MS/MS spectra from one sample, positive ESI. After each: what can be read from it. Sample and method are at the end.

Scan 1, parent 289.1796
strong (>30%): 151.076 [C9H11O2+ (C9H14O lost)] 159.117 [C12H15+ (C6H10O3 lost)] 271.170 [C18H23O2+ (H2O lost)] 289.180 [C18H25O3+ precursor]
medium (5-30%): 93.070 [C7H9+ (C11H16O3 lost)] 95.086 [C7H11+ (C11H14O3 lost)] 107.086 [C8H11+ (C10H14O3 lost)] 109.065 [C7H9O+ (C11H16O2 lost)] 119.086 [C9H11+ (C9H14O3 lost)] 187.112 [C13H15O+ (C5H10O2 lost)] 229.159 [C16H21O+ (C2H4O2 lost)] 243.137 243.175 [C17H23O+ (CH2O2 lost)] 271.134
Annotation: Composition C18H25O3+; not identified further. Retention 8.0 min.

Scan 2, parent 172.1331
strong (>30%): 109.102 [C8H13+ (CH5NO2 lost)]
medium (5-30%): 81.070 [C6H9+ (C3H9NO2 lost)] 83.086 [C6H11+ (C3H7NO2 lost)] 95.086 [C7H11+ (C2H7NO2 lost)] 101.116 119.086 [C9H11+ (2 H2O + NH3 lost)] 137.096 [C9H13O+ (H2O + NH3 lost)] 155.107 [C9H15O2+ (NH3 lost)]
weak (<5%): 85.065 91.055 93.070 100.113 111.081 [C7H11O+ (C2H7NO lost)] 172.133 [C9H18NO2+ precursor]
Annotation: Composition C9H18NO2+; not identified further. Retention 8.0 min.

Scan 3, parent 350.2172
strong (>30%): 101.060 [C5H9O2+] 215.128 [C11H19O4+ (C5H13NO3 lost)]
medium (5-30%): 83.050 [C5H7O+] 111.044 [C6H7O2+] 129.055 [C6H9O3+] 147.065 [C6H11O4+] 247.118 [C11H19O6+ (C5H13NO lost)] 269.155 297.186 315.182 333.171
weak (<5%): 95.086 [C7H11+] 121.101 [C9H13+] 287.164
Annotation: Ion C16H32NO7+, likely [M+NH4]+ of C16H28O7; structure open. Retention 8.1 min.

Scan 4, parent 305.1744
strong (>30%): 109.065 [C7H9O+ (C11H16O3 lost)] 287.164 [C18H23O3+ (H2O lost)] 305.174 [C18H25O4+ precursor]
medium (5-30%): 93.070 [C7H9+] 95.086 [C7H11+] 107.086 [C8H11+ (C10H14O4 lost)] 109.101 [C8H13+ (C10H12O4 lost)] 119.086 [C9H11+ (C9H14O4 lost)] 145.101 [C11H13+ (C7H12O4 lost)] 151.075 [C9H11O2+ (C9H14O2 lost)] 159.117 [C12H15+ (C6H10O4 lost)] 245.154 [C16H21O2+ (C2H4O2 lost)] 247.132 259.169 [C17H23O2+ (CH2O2 lost)]
Annotation: Composition C18H25O4+; not identified further. Retention 8.1 min.

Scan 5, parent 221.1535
strong (>30%): 119.086 [C9H11+ (C5H10O2 lost)] 133.101 [C10H13+ (C4H8O2 lost)] 161.096 [C11H13O+ (C3H8O lost)] 161.132 [C12H17+ (C2H4O2 lost)] 175.148 [C13H19+ (CH2O2 lost)] 179.107 [C11H15O2+ (C3H6 lost)] 221.153 [C14H21O2+ precursor]
medium (5-30%): 105.070 [C8H9+ (C6H12O2 lost)] 107.086 [C8H11+ (C6H10O2 lost)] 121.101 [C9H13+ (C5H8O2 lost)] 123.081 [C8H11O+ (C6H10O lost)] 163.112 [C11H15O+ (C3H6O lost)] 175.112 [C12H15O+ (C2H6O lost)] 203.143 [C14H19O+ (H2O lost)]
Annotation: Composition C14H21O2+; not identified further. Retention 8.1 min.

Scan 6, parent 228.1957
strong (>30%): 81.070 [C6H9+ (C7H17NO2 lost)] 83.086 [C6H11+ (C7H15NO2 lost)] 95.086 [C7H11+ (C6H15NO2 lost)] 109.102 [C8H13+ (C5H13NO2 lost)] 175.148 [C13H19+ (2 H2O + NH3 lost)]
medium (5-30%): 93.070 [C7H9+ (C6H17NO2 lost)] 97.102 [C7H13+ (C6H13NO2 lost)] 111.081 [C7H11O+ (C6H15NO lost)] 119.086 [C9H11+ (C4H15NO2 lost)] 133.101 [C10H13+ (C3H13NO2 lost)] 147.117 [C11H15+ (C2H11NO2 lost)] 151.148 [C11H19+ (C2H7NO2 lost)] 193.159 [C13H21O+ (H2O + NH3 lost)] 228.196 [C13H26NO2+ precursor]
Annotation: Composition C13H26NO2+; not identified further. Likely class: Fatty Acyls. Retention 8.1 min.

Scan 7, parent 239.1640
strong (>30%): 145.101 [C11H13+ (C3H10O3 lost)] 161.133 [C12H17+ (C2H6O3 lost)] 175.148 [C13H19+ (CH2O2 + H2O lost)] 179.143 [C12H19O+ (C2H4O2 lost)] 203.143 [C14H19O+ (2 H2O lost)] 221.154 [C14H21O2+ (H2O lost)] 239.165 [C14H23O3+ precursor]
medium (5-30%): 95.086 [C7H11+ (C7H12O3 lost)] 107.086 [C8H11+ (C6H12O3 lost)] 119.086 [C9H11+ (C5H12O3 lost)] 121.065 [C8H9O+ (C6H14O2 lost)] 123.081 [C8H11O+ (C6H12O2 lost)] 133.101 [C10H13+ (C4H10O3 lost)] 163.112 [C11H15O+ (C3H8O2 lost)]
Annotation: Composition C14H23O3+; not identified further. Retention 8.2 min.

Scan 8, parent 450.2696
strong (>30%): 101.060 [C5H9O2+] 111.044 [C6H7O2+] 129.055 [C6H9O3+] 147.065 [C6H11O4+] 201.112 [C10H17O4+] 215.128 [C11H19O4+] 415.232 [C21H35O8+ (H2O + NH3 lost)]
medium (5-30%): 83.050 [C5H7O+] 179.106 [C11H15O2+] 183.101 [C10H15O3+] 197.117 [C11H17O3+] 287.185 [C15H27O5+ (C6H13NO4 lost)]
weak (<5%): 233.138 329.159
Annotation: Ion C21H40NO9+, likely [M+NH4]+ of C21H36O9; structure open. Retention 8.2 min.

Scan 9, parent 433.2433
strong (>30%): 101.060 [C5H9O2+] 111.044 [C6H7O2+] 129.055 [C6H9O3+] 147.065 [C6H11O4+] 201.112 [C10H17O4+] 215.128 [C11H19O4+] 415.233 [C21H35O8+ (H2O lost)]
medium (5-30%): 83.050 [C5H7O+] 179.107 [C11H15O2+] 183.102 [C10H15O3+] 197.117 [C11H17O3+] 287.185 [C15H27O5+ (C6H10O4 lost)]
weak (<5%): 269.175 329.159
Annotation: Composition C21H37O9+; not identified further. Retention 8.2 min.

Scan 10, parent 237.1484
strong (>30%): 83.050 [C5H7O+ (C9H14O2 lost)] 83.086 [C6H11+ (C8H10O3 lost)] 107.086 [C8H11+ (C6H10O3 lost)] 109.101 [C8H13+ (C6H8O3 lost)] 111.044 [C6H7O2+ (C8H14O lost)] 149.132 [C11H17+ (C3H4O3 lost)] 159.117 [C12H15+ (C2H6O3 lost)] 177.127 [C12H17O+ (C2H4O2 lost)] 179.107 [C11H15O2+ (C3H6O lost)] 195.138 [C12H19O2+ (C2H2O lost)] 237.148 [C14H21O3+ precursor]
medium (5-30%): 95.086 [C7H11+ (C7H10O3 lost)] 121.101 [C9H13+ (C5H8O3 lost)] 219.138 [C14H19O2+ (H2O lost)]
Annotation: Ion C14H21O3+, likely [M+H]+ of C14H20O3; structure open. Retention 8.2 min.

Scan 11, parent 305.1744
strong (>30%): 305.174 [C18H25O4+ precursor]
medium (5-30%): 81.070 [C6H9+] 95.086 [C7H11+] 107.086 [C8H11+ (C10H14O4 lost)] 109.102 [C8H13+ (C10H12O4 lost)] 119.086 [C9H11+ (C9H14O4 lost)] 121.101 [C9H13+ (C9H12O4 lost)] 159.117 [C12H15+ (C6H10O4 lost)] 171.117 [C13H15+ (C5H10O4 lost)] 203.107 [C13H15O2+ (C5H10O2 lost)] 245.152 247.133 [C15H19O3+ (C3H6O lost)] 259.169 [C17H23O2+ (CH2O2 lost)] 287.164 [C18H23O3+ (H2O lost)]
Annotation: Composition C18H25O4+; not identified further. Retention 8.3 min.

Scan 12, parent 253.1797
strong (>30%): 81.070 [C6H9+ (C9H16O3 lost)] 85.029 [C4H5O2+ (C11H20O lost)] 95.050 [C6H7O+ (C9H18O2 lost)] 95.086 [C7H11+ (C8H14O3 lost)] 107.086 [C8H11+ (C7H14O3 lost)] 109.101 [C8H13+ (C7H12O3 lost)] 121.101 [C9H13+ (C6H12O3 lost)] 123.081 [C8H11O+ (C7H14O2 lost)] 149.133 [C11H17+ (C4H8O3 lost)] 177.127 [C12H17O+ (C3H8O2 lost)] 193.122 [C12H17O2+ (C3H8O lost)] 235.133 235.169 [C15H23O2+ (H2O lost)] 253.179 [C15H25O3+ precursor]
Annotation: Composition C15H25O3+; not identified further. Retention 8.3 min.

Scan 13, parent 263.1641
strong (>30%): 263.163 [C16H23O3+ precursor]
medium (5-30%): 83.086 [C6H11+ (C10H12O3 lost)] 107.086 [C8H11+ (C8H12O3 lost)] 109.065 [C7H9O+ (C9H14O2 lost)] 119.086 [C9H11+ (C7H12O3 lost)] 121.101 [C9H13+ (C7H10O3 lost)] 125.096 [C8H13O+ (C8H10O2 lost)] 133.101 [C10H13+ (C6H10O3 lost)] 137.096 [C9H13O+ (C7H10O2 lost)] 159.117 [C12H15+ (C4H8O3 lost)] 161.096 [C11H13O+ (C5H10O2 lost)] 203.143 [C14H19O+ (C2H4O2 lost)] 221.153 [C14H21O2+ (C2H2O lost)] 245.154 [C16H21O2+ (H2O lost)]
Annotation: Composition C16H23O3+; not identified further. Retention 8.3 min.

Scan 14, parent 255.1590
strong (>30%): 95.086 [C7H11+ (C7H12O4 lost)] 97.065 [C6H9O+ (C8H14O3 lost)] 99.044 [C5H7O2+ (C9H16O2 lost)] 123.081 [C8H11O+ (C6H12O3 lost)]
medium (5-30%): 81.070 [C6H9+ (C8H14O4 lost)] 93.070 [C7H9+ (C7H14O4 lost)] 107.086 [C8H11+ (C6H12O4 lost)] 109.101 [C8H13+ (C6H10O4 lost)] 119.086 [C9H11+ (C5H12O4 lost)] 121.101 [C9H13+ (C5H10O4 lost)] 137.096 [C9H13O+ (C5H10O3 lost)] 178.131 181.049 237.148 [C14H21O3+ (H2O lost)]
Annotation: Composition C14H23O4+; not identified further. Retention 8.3 min.

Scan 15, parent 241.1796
strong (>30%): 107.086 [C8H11+ (C6H14O3 lost)] 109.102 [C8H13+ (C6H12O3 lost)] 121.101 [C9H13+ (C5H12O3 lost)] 163.148 [C12H19+ (C2H6O3 lost)] 205.159 [C14H21O+ (2 H2O lost)] 223.169 [C14H23O2+ (H2O lost)]
medium (5-30%): 81.070 [C6H9+ (C8H16O3 lost)] 95.086 [C7H11+ (C7H14O3 lost)] 99.044 [C5H7O2+ (C9H18O lost)] 135.117 [C10H15+ (C4H10O3 lost)] 147.117 [C11H15+ (C3H10O3 lost)] 161.132 [C12H17+ (C2H8O3 lost)] 165.127 [C11H17O+ (C3H8O2 lost)] 187.148 [C14H19+ (3 H2O lost)]
Annotation: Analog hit: 7-methylidene-10-oxo-4-propan-2-ylundec-5-enoic acid | C=C(C=CC(CCC(=O)O)C(C)C)CCC(C)=O | [M+H]+ | delta -12.0000 | -C. So [M+H]+ of C14H24O3. The link is tentative. Retention 8.3 min.

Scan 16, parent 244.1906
strong (>30%): 149.132 [C11H17+ (C2H9NO3 lost)] 212.164 [C12H22NO2+ (CH4O lost)]
medium (5-30%): 81.070 [C6H9+ (C7H17NO3 lost)] 83.086 [C6H11+ (C7H15NO3 lost)] 93.070 [C7H9+ (C6H17NO3 lost)] 95.086 [C7H11+ (C6H15NO3 lost)] 107.086 [C8H11+ (C5H15NO3 lost)] 121.101 [C9H13+ (C4H13NO3 lost)] 135.117 [C10H15+ (C3H11NO3 lost)] 166.159 [C11H20N+ (C2H6O3 lost)] 167.143 [C11H19O+ (C2H7NO2 lost)] 194.154 [C12H20NO+ (CH6O2 lost)] 209.154 [C13H21O2+ (H2O + NH3 lost)] 227.164 [C13H23O3+ (NH3 lost)]
Annotation: Ion C13H26NO3+, likely [M+H]+ of C13H25NO3; structure open. Likely class: Fatty Acyls. Retention 8.3 min.

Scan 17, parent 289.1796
strong (>30%): 85.029 [C4H5O2+] 133.101 [C10H13+ (C8H12O3 lost)] 151.075 [C9H11O2+ (C9H14O lost)] 271.169 [C18H23O2+ (H2O lost)] 289.179 [C18H25O3+ precursor]
medium (5-30%): 109.065 [C7H9O+ (C11H16O2 lost)] 125.060 [C7H9O2+ (C11H16O lost)] 145.101 [C11H13+ (C7H12O3 lost)] 165.091 [C10H13O2+ (C8H12O lost)] 171.117 [C13H15+ (C5H10O3 lost)] 177.091 [C11H13O2+ (C7H12O lost)] 187.148 [C14H19+ (C4H6O3 lost)] 191.107 [C12H15O2+ (C6H10O lost)] 213.127 [C15H17O+ (C3H8O2 lost)]
Annotation: Composition C18H25O3+; not identified further. Retention 8.3 min.

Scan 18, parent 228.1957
strong (>30%): 81.070 [C6H9+ (C7H17NO2 lost)] 83.086 [C6H11+ (C7H15NO2 lost)] 95.086 [C7H11+ (C6H15NO2 lost)] 109.102 [C8H13+ (C5H13NO2 lost)] 175.148 [C13H19+ (2 H2O + NH3 lost)]
medium (5-30%): 93.071 [C7H9+ (C6H17NO2 lost)] 97.102 [C7H13+ (C6H13NO2 lost)] 119.086 [C9H11+ (C4H15NO2 lost)] 123.117 [C9H15+ (C4H11NO2 lost)] 128.107 [C7H14NO+ (C6H12O lost)] 133.101 [C10H13+ (C3H13NO2 lost)] 147.117 [C11H15+ (C2H11NO2 lost)] 193.159 [C13H21O+ (H2O + NH3 lost)] 228.197 [C13H26NO2+ precursor]
Annotation: Composition C13H26NO2+; not identified further. Likely class: Fatty Acyls. Retention 8.3 min.

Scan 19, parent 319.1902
strong (>30%): 95.086 [C7H11+] 107.086 [C8H11+] 109.102 [C8H13+] 119.086 [C9H11+] 121.101 [C9H13+ (C10H14O4 lost)] 145.101 [C11H13+ (C8H14O4 lost)] 301.180 [C19H25O3+ (H2O lost)] 319.189 [C19H27O4+ precursor]
medium (5-30%): 81.071 [C6H9+] 93.070 [C7H9+] 133.101 [C10H13+ (C9H14O4 lost)] 159.117 [C12H15+ (C7H12O4 lost)] 163.112 301.216
Annotation: Level 3: related to the [M+H]+ ion of terpestacin, CC1=CCC2(C)C(=O)C(=O)C(=C(C)CO)C2CCC(C)C(O)CCC(C)=CCC1, with -C6H12 (-84.0939 Da). Ion C19H27O4+, neutral C19H26O4. Treat the relationship as a lead only. Retention 8.3 min.

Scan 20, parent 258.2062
strong (>30%): 109.102 [C8H13+ (C6H15NO3 lost)] 163.148 [C12H19+ (C2H9NO3 lost)] 205.159 [C14H21O+ (2 H2O + NH3 lost)] 223.169 [C14H23O2+ (H2O + NH3 lost)] 241.180 [C14H25O3+ (NH3 lost)]
medium (5-30%): 95.086 [C7H11+ (C7H17NO3 lost)] 99.045 [C5H7O2+ (C9H21NO lost)] 107.086 [C8H11+ (C6H17NO3 lost)] 121.101 [C9H13+ (C5H15NO3 lost)] 147.117 [C11H15+ (C3H13NO3 lost)] 161.133 [C12H17+ (C2H11NO3 lost)] 165.127 [C11H17O+ (C3H11NO2 lost)] 177.164 [C13H21+ (CH7NO3 lost)] 187.148 [C14H19+ (H9NO3 lost)]
Annotation: Ion C14H28NO3+, likely [M+NH4]+ of C14H24O3; structure open. Retention 8.4 min.

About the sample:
Source given for the study: environmental samples
Acquired on: Q Exactive
Method: C18 reverse phase, Q Exactive
Material: seawater dissolved organic matter
Depth (m): 15
Extract: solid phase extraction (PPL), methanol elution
Setting: nearshore
Study: DOM samples from Aruba 2019
